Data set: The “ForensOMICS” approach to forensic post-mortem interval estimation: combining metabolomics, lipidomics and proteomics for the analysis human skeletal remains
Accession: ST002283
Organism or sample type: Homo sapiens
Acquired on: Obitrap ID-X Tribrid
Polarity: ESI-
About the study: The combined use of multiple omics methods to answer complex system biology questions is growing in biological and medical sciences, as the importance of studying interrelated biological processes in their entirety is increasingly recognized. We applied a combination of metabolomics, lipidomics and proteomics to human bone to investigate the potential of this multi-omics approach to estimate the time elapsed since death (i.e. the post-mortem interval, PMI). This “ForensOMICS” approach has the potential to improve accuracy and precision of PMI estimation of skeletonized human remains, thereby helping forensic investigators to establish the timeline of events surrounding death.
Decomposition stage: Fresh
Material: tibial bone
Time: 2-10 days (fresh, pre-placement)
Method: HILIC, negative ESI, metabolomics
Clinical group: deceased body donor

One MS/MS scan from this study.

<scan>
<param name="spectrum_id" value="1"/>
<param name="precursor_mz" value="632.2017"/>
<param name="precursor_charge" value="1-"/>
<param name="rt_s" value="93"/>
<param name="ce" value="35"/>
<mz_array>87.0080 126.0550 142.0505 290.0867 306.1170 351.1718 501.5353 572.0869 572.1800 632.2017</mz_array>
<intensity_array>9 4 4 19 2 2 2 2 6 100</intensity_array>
<label>"C3H3O3-" "C6H8NO2-" "C6H8NO3-" "C11H16NO8-" "C12H20NO8-" "" "" "" "C21H34NO17- (C2H4O2 lost)" "C23H38NO19- precursor"</label>
</scan>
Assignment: Composition C23H38NO19-; not identified further.
